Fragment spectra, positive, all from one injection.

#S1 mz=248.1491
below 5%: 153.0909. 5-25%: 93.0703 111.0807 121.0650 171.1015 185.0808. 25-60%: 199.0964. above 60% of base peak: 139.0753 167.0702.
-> C11H22NO5+; most likely C11H18O5 as [M+NH4]+. No structure assigned. (p = 0.99). Retention time: 372 s.
Fragment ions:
93.0703 C7H9+
111.0807 C7H11O+
121.0650 C8H9O+
139.0753 C8H11O2+
153.0909 C9H13O2+ loss of C2H9NO3
167.0702 C9H11O3+ loss of C2H11NO2
171.1015 C9H15O3+ loss of C2H7NO2
185.0808 C9H13O4+ loss of C2H9NO
199.0964 C10H15O4+ loss of CH7NO

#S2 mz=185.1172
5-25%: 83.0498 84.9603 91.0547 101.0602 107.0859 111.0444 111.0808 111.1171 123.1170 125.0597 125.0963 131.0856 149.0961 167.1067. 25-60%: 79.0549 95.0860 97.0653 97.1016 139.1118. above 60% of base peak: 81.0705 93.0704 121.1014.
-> C10H17O3+; most likely C10H16O3 as [M+H]+. No structure assigned. (p = 0.87). Retention time: 372 s.
Fragment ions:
79.0549 C6H7+
81.0705 C6H9+
83.0498 C5H7O+
91.0547 C7H7+ loss of C3H10O3
93.0704 C7H9+ loss of C3H8O3
95.0860 C7H11+ loss of C3H6O3
97.0653 C6H9O+ loss of C4H8O2
97.1016 C7H13+ loss of C3H4O3
101.0602 C5H9O2+ loss of C5H8O
107.0859 C8H11+ loss of C2H6O3
111.0444 C6H7O2+ loss of C4H10O
111.0808 C7H11O+ loss of C3H6O2
111.1171 C8H15+ loss of C2H2O3
123.1170 C9H15+ loss of CH2O3
125.0597 C7H9O2+ loss of C3H8O
125.0963 C8H13O+ loss of C2H4O2
131.0856 C10H11+ loss of 3 H2O
139.1118 C9H15O+ loss of CH2O2
149.0961 C10H13O+ loss of 2 H2O
167.1067 C10H15O2+ loss of H2O

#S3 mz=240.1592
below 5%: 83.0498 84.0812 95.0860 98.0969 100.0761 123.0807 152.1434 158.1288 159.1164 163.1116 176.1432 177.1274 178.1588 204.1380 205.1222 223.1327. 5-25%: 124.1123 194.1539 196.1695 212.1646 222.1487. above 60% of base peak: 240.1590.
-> Ion formula C13H22NO3+; adduct and structure open. (p = 1.00). Retention time: 373 s.
Fragment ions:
83.0498 C5H7O+
84.0812 C5H10N+
95.0860 C7H11+
98.0969 C6H12N+
100.0761 C5H10NO+
123.0807 C8H11O+
124.1123 C8H14N+
152.1434 C10H18N+ loss of C3H4O3
159.1164 C12H15+ loss of CH7NO3
163.1116 C11H15O+ loss of C2H7NO2
176.1432 C12H18N+ loss of CH2O2 + H2O
177.1274 C12H17O+ loss of CH5NO2
178.1588 C12H20N+ loss of CH2O3
194.1539 C12H20NO+ loss of CH2O2
196.1695 C12H22NO+ loss of CO2
204.1380 C13H18NO+ loss of 2 H2O
205.1222 C13H17O2+ loss of H2O + NH3
212.1646 C12H22NO2+ loss of CO
222.1487 C13H20NO2+ loss of H2O
223.1327 C13H19O3+ loss of NH3
240.1590 C13H22NO3+ (precursor)

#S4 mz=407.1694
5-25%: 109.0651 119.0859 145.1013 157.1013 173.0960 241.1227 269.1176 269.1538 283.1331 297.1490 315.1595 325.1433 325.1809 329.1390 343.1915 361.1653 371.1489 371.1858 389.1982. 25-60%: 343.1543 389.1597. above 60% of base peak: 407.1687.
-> Ion formula C21H27O8+; adduct and structure open. (p = 1.00). Retention time: 374 s.
Fragment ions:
109.0651 C7H9O+
119.0859 C9H11+
145.1013 C11H13+
157.1013 C12H13+
173.0960 C12H13O+
241.1227 C16H17O2+
269.1176 C17H17O3+
269.1538 C18H21O2+
283.1331 C18H19O3+
297.1490 C19H21O3+
315.1595 C19H23O4+ loss of C2H4O4
325.1433 C20H21O4+ loss of CH6O4
329.1390 C19H21O5+ loss of C2H6O3
343.1543 C20H23O5+ loss of CH2O2 + H2O
361.1653 C20H25O6+ loss of CH2O2
371.1489 C21H23O6+ loss of 2 H2O
389.1597 C21H25O7+ loss of H2O
407.1687 C21H27O8+ (precursor)

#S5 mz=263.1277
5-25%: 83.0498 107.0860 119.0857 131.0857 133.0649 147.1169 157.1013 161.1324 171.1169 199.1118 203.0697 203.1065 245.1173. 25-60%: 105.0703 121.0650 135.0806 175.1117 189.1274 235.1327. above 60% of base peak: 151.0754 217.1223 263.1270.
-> Ion formula C15H19O4+; adduct and structure open. (p = 1.00). Retention time: 378 s.
Fragment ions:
83.0498 C5H7O+
105.0703 C8H9+
107.0860 C8H11+
119.0857 C9H11+
121.0650 C8H9O+
131.0857 C10H11+
133.0649 C9H9O+
135.0806 C9H11O+
147.1169 C11H15+
151.0754 C9H11O2+
157.1013 C12H13+
161.1324 C12H17+
171.1169 C13H15+ loss of C2H4O4
175.1117 C12H15O+ loss of C3H4O3
189.1274 C13H17O+ loss of C2H2O3
199.1118 C14H15O+ loss of CH2O2 + H2O
203.1065 C13H15O2+ loss of C2H4O2
217.1223 C14H17O2+ loss of CH2O2
235.1327 C14H19O3+ loss of CO
245.1173 C15H17O3+ loss of H2O
263.1270 C15H19O4+ (precursor)

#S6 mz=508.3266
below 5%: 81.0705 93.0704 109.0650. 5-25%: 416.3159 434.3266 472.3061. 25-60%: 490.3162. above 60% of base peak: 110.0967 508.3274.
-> Ion formula C28H46NO7+; adduct and structure open. (p = 1.00). Retention time: 380 s.
Fragment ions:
81.0705 C6H9+
93.0704 C7H9+
109.0650 C7H9O+
110.0967 C7H12N+
416.3159 C26H42NO3+ loss of C2H4O4
434.3266 C26H44NO4+ loss of C2H2O3
472.3061 C28H42NO5+ loss of 2 H2O
490.3162 C28H44NO6+ loss of H2O
508.3274 C28H46NO7+ (precursor)

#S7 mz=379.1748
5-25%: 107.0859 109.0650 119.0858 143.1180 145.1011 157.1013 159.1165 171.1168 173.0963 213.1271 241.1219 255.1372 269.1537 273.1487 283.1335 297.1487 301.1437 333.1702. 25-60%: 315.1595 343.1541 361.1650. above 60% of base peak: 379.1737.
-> Unknown. Retention time: 381 s.

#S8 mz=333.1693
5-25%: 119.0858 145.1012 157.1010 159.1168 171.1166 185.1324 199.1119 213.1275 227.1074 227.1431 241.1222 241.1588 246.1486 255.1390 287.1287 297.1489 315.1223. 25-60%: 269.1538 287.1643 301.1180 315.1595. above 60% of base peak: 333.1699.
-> Ion formula C19H25O5+; adduct and structure open. (p = 1.00). Retention time: 384 s.
Fragment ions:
119.0858 C9H11+
145.1012 C11H13+
157.1010 C12H13+
159.1168 C12H15+
171.1166 C13H15+
185.1324 C14H17+
199.1119 C14H15O+
213.1275 C15H17O+
227.1074 C15H15O2+
227.1431 C16H19O+
241.1222 C16H17O2+ loss of C3H8O3
241.1588 C17H21O+ loss of C2H4O4
255.1390 C17H19O2+ loss of C2H6O3
269.1538 C18H21O2+ loss of CH2O2 + H2O
287.1287 C17H19O4+ loss of C2H6O
287.1643 C18H23O3+ loss of CH2O2
297.1489 C19H21O3+ loss of 2 H2O
315.1595 C19H23O4+ loss of H2O
333.1699 C19H25O5+ (precursor)

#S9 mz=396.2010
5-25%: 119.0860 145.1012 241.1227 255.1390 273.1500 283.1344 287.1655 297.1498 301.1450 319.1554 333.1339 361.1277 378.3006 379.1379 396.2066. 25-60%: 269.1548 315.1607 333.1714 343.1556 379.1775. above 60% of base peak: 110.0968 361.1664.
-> Ion formula C20H30NO7+; adduct and structure open. (p = 1.00). Retention time: 385 s.
Fragment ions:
119.0860 C9H11+
145.1012 C11H13+
255.1390 C17H19O2+
269.1548 C18H21O2+
273.1500 C17H21O3+
283.1344 C18H19O3+
287.1655 C18H23O3+
297.1498 C19H21O3+ loss of CH9NO4
301.1450 C18H21O4+ loss of C2H9NO3
315.1607 C19H23O4+ loss of CH7NO3
319.1554 C18H23O5+ loss of C2H7NO2
333.1339 C18H21O6+ loss of C2H9NO
333.1714 C19H25O5+ loss of CH5NO2
343.1556 C20H23O5+ loss of 2 H2O + NH3
361.1664 C20H25O6+ loss of H2O + NH3
396.2066 C20H30NO7+ (precursor)

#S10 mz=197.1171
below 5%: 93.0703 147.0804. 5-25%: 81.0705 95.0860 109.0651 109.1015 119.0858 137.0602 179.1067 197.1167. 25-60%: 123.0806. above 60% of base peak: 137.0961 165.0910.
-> Ion formula C11H17O3+; adduct and structure open. (p = 1.00). Retention time: 386 s.
Fragment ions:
81.0705 C6H9+
93.0703 C7H9+
95.0860 C7H11+
109.0651 C7H9O+ loss of C4H8O2
109.1015 C8H13+ loss of C3H4O3
119.0858 C9H11+ loss of C2H6O3
123.0806 C8H11O+ loss of C3H6O2
137.0602 C8H9O2+ loss of C3H8O
137.0961 C9H13O+ loss of C2H4O2
147.0804 C10H11O+ loss of CH6O2
165.0910 C10H13O2+ loss of CH4O
179.1067 C11H15O2+ loss of H2O
197.1167 C11H17O3+ (precursor)

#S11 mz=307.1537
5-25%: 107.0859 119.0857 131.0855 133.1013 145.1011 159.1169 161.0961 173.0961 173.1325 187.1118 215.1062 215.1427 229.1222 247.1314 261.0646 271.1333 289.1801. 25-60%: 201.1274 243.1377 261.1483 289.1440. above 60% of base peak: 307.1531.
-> Ion formula C17H23O5+; adduct and structure open. (p = 1.00). Retention time: 386 s.
Fragment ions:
107.0859 C8H11+
119.0857 C9H11+
131.0855 C10H11+
145.1011 C11H13+
159.1169 C12H15+
161.0961 C11H13O+
173.0961 C12H13O+
173.1325 C13H17+
187.1118 C13H15O+
201.1274 C14H17O+
215.1062 C14H15O2+ loss of C3H8O3
215.1427 C15H19O+ loss of C2H4O4
229.1222 C15H17O2+ loss of C2H6O3
243.1377 C16H19O2+ loss of CH2O2 + H2O
261.1483 C16H21O3+ loss of CH2O2
271.1333 C17H19O3+ loss of 2 H2O
289.1440 C17H21O4+ loss of H2O
307.1531 C17H23O5+ (precursor)

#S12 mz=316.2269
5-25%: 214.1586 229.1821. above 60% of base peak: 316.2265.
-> Ion formula C20H30NO2+; adduct and structure open. (p = 0.99). Retention time: 387 s.
Fragment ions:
214.1586 C15H20N+
229.1821 C16H23N+•
316.2265 C20H30NO2+ (precursor)

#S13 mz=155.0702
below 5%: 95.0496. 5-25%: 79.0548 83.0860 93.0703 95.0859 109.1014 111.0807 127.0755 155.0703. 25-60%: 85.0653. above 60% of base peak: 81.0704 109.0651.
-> Ion formula C8H11O3+; adduct and structure open. (p = 0.99). Retention time: 387 s.
Fragment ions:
79.0548 C6H7+ loss of C2H4O3
81.0704 C6H9+ loss of C2H2O3
83.0860 C6H11+ loss of C2O3
85.0653 C5H9O+ loss of C3H2O2
93.0703 C7H9+ loss of CH2O3
95.0496 C6H7O+ loss of C2H4O2
109.0651 C7H9O+ loss of CH2O2
111.0807 C7H11O+ loss of CO2
127.0755 C7H11O2+ loss of CO
155.0703 C8H11O3+ (precursor)

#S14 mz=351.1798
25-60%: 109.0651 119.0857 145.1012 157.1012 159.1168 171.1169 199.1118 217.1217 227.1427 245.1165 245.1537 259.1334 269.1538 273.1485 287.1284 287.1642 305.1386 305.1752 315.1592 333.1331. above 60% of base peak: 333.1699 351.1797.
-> C19H27O6+; most likely C19H26O6 as [M+H]+. No structure assigned. (p = 0.91). Retention time: 389 s.
Fragment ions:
109.0651 C7H9O+
119.0857 C9H11+
145.1012 C11H13+
157.1012 C12H13+
159.1168 C12H15+
171.1169 C13H15+
199.1118 C14H15O+
227.1427 C16H19O+
245.1537 C16H21O2+
259.1334 C16H19O3+ loss of C3H8O3
269.1538 C18H21O2+ loss of CH6O4
273.1485 C17H21O3+ loss of C2H6O3
287.1284 C17H19O4+ loss of C2H8O2
287.1642 C18H23O3+ loss of CH2O2 + H2O
305.1386 C17H21O5+ loss of C2H6O
305.1752 C18H25O4+ loss of CH2O2
315.1592 C19H23O4+ loss of 2 H2O
333.1699 C19H25O5+ loss of H2O
351.1797 C19H27O6+ (precursor)

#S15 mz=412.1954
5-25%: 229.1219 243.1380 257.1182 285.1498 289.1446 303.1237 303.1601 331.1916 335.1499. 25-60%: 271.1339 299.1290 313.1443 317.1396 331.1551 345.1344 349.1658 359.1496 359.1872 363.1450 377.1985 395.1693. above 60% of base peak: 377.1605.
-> C20H30NO8+; most likely C20H26O8 as [M+NH4]+. No structure assigned. (p = 0.97). Retention time: 390 s.
Fragment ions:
229.1219 C15H17O2+
243.1380 C16H19O2+
271.1339 C17H19O3+
285.1498 C18H21O3+
289.1446 C17H21O4+
299.1290 C18H19O4+
303.1237 C17H19O5+
303.1601 C18H23O4+
313.1443 C19H21O4+ loss of CH9NO4
317.1396 C18H21O5+ loss of C2H9NO3
331.1551 C19H23O5+ loss of CH7NO3
335.1499 C18H23O6+ loss of C2H7NO2
345.1344 C19H21O6+ loss of CH9NO2
349.1658 C19H25O6+ loss of CH5NO2
359.1496 C20H23O6+ loss of 2 H2O + NH3
363.1450 C19H23O7+ loss of CH7NO
377.1605 C20H25O7+ loss of H2O + NH3

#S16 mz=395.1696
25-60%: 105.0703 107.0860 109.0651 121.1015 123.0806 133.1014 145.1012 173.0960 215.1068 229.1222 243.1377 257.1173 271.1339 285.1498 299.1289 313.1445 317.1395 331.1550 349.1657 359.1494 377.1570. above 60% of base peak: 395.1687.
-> C20H27O8+; most likely C20H26O8 as [M+H]+. No structure assigned. (p = 0.94). Retention time: 390 s.
Fragment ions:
105.0703 C8H9+
107.0860 C8H11+
109.0651 C7H9O+
123.0806 C8H11O+
145.1012 C11H13+
173.0960 C12H13O+
215.1068 C14H15O2+
229.1222 C15H17O2+
243.1377 C16H19O2+
257.1173 C16H17O3+
271.1339 C17H19O3+
285.1498 C18H21O3+
299.1289 C18H19O4+ loss of C2H8O4
313.1445 C19H21O4+ loss of CH6O4
317.1395 C18H21O5+ loss of C2H6O3
331.1550 C19H23O5+ loss of CH2O2 + H2O
349.1657 C19H25O6+ loss of CH2O2
359.1494 C20H23O6+ loss of 2 H2O
395.1687 C20H27O8+ (precursor)

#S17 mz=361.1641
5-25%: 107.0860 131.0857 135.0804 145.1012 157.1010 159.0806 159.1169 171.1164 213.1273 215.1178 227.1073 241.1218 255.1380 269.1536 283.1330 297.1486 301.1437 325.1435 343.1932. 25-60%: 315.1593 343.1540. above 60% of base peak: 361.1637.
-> Ion formula C20H25O6+; adduct and structure open. (p = 1.00). Retention time: 390 s.
Fragment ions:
107.0860 C8H11+
131.0857 C10H11+
135.0804 C9H11O+
145.1012 C11H13+
157.1010 C12H13+
159.0806 C11H11O+
159.1169 C12H15+
171.1164 C13H15+
213.1273 C15H17O+
227.1073 C15H15O2+
255.1380 C17H19O2+
269.1536 C18H21O2+ loss of C2H4O4
283.1330 C18H19O3+ loss of C2H6O3
297.1486 C19H21O3+ loss of CH2O2 + H2O
301.1437 C18H21O4+ loss of C2H4O2
315.1593 C19H23O4+ loss of CH2O2
325.1435 C20H21O4+ loss of 2 H2O
343.1540 C20H23O5+ loss of H2O
361.1637 C20H25O6+ (precursor)

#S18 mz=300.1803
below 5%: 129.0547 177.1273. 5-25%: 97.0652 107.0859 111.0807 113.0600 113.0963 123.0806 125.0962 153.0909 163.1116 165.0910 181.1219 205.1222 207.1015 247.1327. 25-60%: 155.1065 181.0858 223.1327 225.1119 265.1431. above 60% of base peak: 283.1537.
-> C15H26NO5+; most likely C15H22O5 as [M+NH4]+. No structure assigned. (p = 0.99). Retention time: 391 s.
Fragment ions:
97.0652 C6H9O+
107.0859 C8H11+
111.0807 C7H11O+
113.0600 C6H9O2+
113.0963 C7H13O+
123.0806 C8H11O+
125.0962 C8H13O+
129.0547 C6H9O3+
153.0909 C9H13O2+
155.1065 C9H15O2+
163.1116 C11H15O+
165.0910 C10H13O2+
177.1273 C12H17O+
181.0858 C10H13O3+
181.1219 C11H17O2+
205.1222 C13H17O2+ loss of C2H9NO3
207.1015 C12H15O3+ loss of C3H11NO2
223.1327 C13H19O3+ loss of C2H7NO2
225.1119 C12H17O4+ loss of C3H9NO
247.1327 C15H19O3+ loss of 2 H2O + NH3
265.1431 C15H21O4+ loss of H2O + NH3
283.1537 C15H23O5+ loss of NH3

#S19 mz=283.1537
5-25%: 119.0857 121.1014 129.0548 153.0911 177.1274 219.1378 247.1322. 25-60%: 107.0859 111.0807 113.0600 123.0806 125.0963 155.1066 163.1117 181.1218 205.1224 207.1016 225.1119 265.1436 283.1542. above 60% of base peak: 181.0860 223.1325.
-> C15H23O5+; most likely C15H22O5 as [M+H]+. No structure assigned. (p = 0.94). Retention time: 391 s.
Fragment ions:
107.0859 C8H11+
111.0807 C7H11O+
113.0600 C6H9O2+
119.0857 C9H11+
123.0806 C8H11O+
125.0963 C8H13O+
129.0548 C6H9O3+
153.0911 C9H13O2+
155.1066 C9H15O2+
163.1117 C11H15O+
177.1274 C12H17O+
181.0860 C10H13O3+
181.1218 C11H17O2+
205.1224 C13H17O2+ loss of C2H6O3
207.1016 C12H15O3+ loss of C3H8O2
219.1378 C14H19O2+ loss of CH2O2 + H2O
223.1325 C13H19O3+ loss of C2H4O2
225.1119 C12H17O4+ loss of C3H6O
265.1436 C15H21O4+ loss of H2O
283.1542 C15H23O5+ (precursor)

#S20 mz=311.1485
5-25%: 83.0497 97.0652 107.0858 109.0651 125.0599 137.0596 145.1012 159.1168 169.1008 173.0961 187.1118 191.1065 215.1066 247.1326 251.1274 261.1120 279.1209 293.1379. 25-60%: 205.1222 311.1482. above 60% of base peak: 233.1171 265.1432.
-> C16H23O6+; most likely C16H22O6 as [M+H]+. No structure assigned. (p = 0.98). Retention time: 391 s.
Fragment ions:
83.0497 C5H7O+
97.0652 C6H9O+
107.0858 C8H11+
109.0651 C7H9O+
125.0599 C7H9O2+
137.0596 C8H9O2+
145.1012 C11H13+
159.1168 C12H15+
169.1008 C13H13+
173.0961 C12H13O+
187.1118 C13H15O+
191.1065 C12H15O2+
205.1222 C13H17O2+
215.1066 C14H15O2+ loss of C2H8O4
233.1171 C14H17O3+ loss of C2H6O3
247.1326 C15H19O3+ loss of CH2O2 + H2O
251.1274 C14H19O4+ loss of C2H4O2
261.1120 C15H17O4+ loss of CH6O2
265.1432 C15H21O4+ loss of CH2O2
311.1482 C16H23O6+ (precursor)

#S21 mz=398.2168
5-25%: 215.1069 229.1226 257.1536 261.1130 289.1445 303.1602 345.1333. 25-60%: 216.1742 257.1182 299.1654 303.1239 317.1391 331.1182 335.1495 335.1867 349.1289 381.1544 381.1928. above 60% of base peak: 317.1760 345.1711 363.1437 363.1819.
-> Ion formula C20H32NO7+; adduct and structure open. (p = 1.00). Retention time: 392 s.
Fragment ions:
215.1069 C14H15O2+
216.1742 C15H22N+
257.1536 C17H21O2+
289.1445 C17H21O4+
299.1654 C19H23O3+ loss of CH9NO4
303.1239 C17H19O5+ loss of C3H13NO2
303.1602 C18H23O4+ loss of C2H9NO3
317.1391 C18H21O5+ loss of C2H11NO2
317.1760 C19H25O4+ loss of CH7NO3
335.1495 C18H23O6+ loss of C2H9NO
335.1867 C19H27O5+ loss of CH5NO2
345.1711 C20H25O5+ loss of 2 H2O + NH3
363.1819 C20H27O6+ loss of H2O + NH3
381.1928 C20H29O7+ loss of NH3

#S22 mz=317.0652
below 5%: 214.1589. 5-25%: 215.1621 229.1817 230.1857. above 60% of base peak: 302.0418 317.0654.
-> Ion formula C16H13O7+; adduct and structure open. (p = 1.00). Retention time: 393 s.
Fragment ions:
302.0418 C15H10O7+•
317.0654 C16H13O7+ (precursor)

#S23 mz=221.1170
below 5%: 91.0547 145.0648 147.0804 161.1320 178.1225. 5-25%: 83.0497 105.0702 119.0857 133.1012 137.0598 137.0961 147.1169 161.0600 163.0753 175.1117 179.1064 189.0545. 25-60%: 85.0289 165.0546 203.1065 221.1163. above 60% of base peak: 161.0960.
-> Ion formula C13H17O3+; adduct and structure open. (p = 1.00). Retention time: 394 s.
Fragment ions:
83.0497 C5H7O+
85.0289 C4H5O2+
91.0547 C7H7+
105.0702 C8H9+
119.0857 C9H11+
137.0598 C8H9O2+ loss of C5H8O
137.0961 C9H13O+ loss of C4H4O2
145.0648 C10H9O+ loss of C3H8O2
147.0804 C10H11O+ loss of C3H6O2
147.1169 C11H15+ loss of C2H2O3
161.0600 C10H9O2+ loss of C3H8O
161.0960 C11H13O+ loss of C2H4O2
163.0753 C10H11O2+ loss of C3H6O
165.0546 C9H9O3+ loss of C4H8
175.1117 C12H15O+ loss of CH2O2
179.1064 C11H15O2+ loss of C2H2O
203.1065 C13H15O2+ loss of H2O
221.1163 C13H17O3+ (precursor)

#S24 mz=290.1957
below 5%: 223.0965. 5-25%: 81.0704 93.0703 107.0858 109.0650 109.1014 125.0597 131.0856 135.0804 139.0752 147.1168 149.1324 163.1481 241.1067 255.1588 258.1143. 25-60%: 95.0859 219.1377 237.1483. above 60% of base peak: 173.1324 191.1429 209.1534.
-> C14H28NO5+; most likely C14H24O5 as [M+NH4]+. No structure assigned. (p = 0.98). Retention time: 394 s.
Fragment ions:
81.0704 C6H9+
93.0703 C7H9+
95.0859 C7H11+
107.0858 C8H11+
109.0650 C7H9O+
109.1014 C8H13+
125.0597 C7H9O2+
131.0856 C10H11+
135.0804 C9H11O+
139.0752 C8H11O2+
147.1168 C11H15+
149.1324 C11H17+
163.1481 C12H19+
173.1324 C13H17+
191.1429 C13H19O+ loss of CH9NO4
209.1534 C13H21O2+ loss of CH7NO3
219.1377 C14H19O2+ loss of H9NO3
237.1483 C14H21O3+ loss of 2 H2O + NH3
255.1588 C14H23O4+ loss of H2O + NH3

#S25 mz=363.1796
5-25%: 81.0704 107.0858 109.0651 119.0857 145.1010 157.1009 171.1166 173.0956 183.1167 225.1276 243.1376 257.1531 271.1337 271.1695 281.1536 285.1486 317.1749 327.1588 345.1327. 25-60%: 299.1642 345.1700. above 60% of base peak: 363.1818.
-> Ion formula C20H27O6+; adduct and structure open. (p = 1.00) Co-elutes with S21, which gives this ion as a fragment: possibly formed in the source. Retention time: 396 s.
Fragment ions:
81.0704 C6H9+
107.0858 C8H11+
109.0651 C7H9O+
119.0857 C9H11+
145.1010 C11H13+
157.1009 C12H13+
171.1166 C13H15+
173.0956 C12H13O+
183.1167 C14H15+
225.1276 C16H17O+
243.1376 C16H19O2+
271.1337 C17H19O3+ loss of C3H8O3
271.1695 C18H23O2+ loss of C2H4O4
281.1536 C19H21O2+ loss of CH6O4
285.1486 C18H21O3+ loss of C2H6O3
299.1642 C19H23O3+ loss of CH2O2 + H2O
317.1749 C19H25O4+ loss of CH2O2
345.1700 C20H25O5+ loss of H2O
363.1818 C20H27O6+ (precursor)

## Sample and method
Source given for the study: environmental samples
Acquired on: Q Exactive
Sample metadata: treatment: xenobiotic mix spike; storage ph: 2; material: seawater extracted on PPL resin; dose: 10 ng; time: 20 h; setting: coastal seawater pier
Study: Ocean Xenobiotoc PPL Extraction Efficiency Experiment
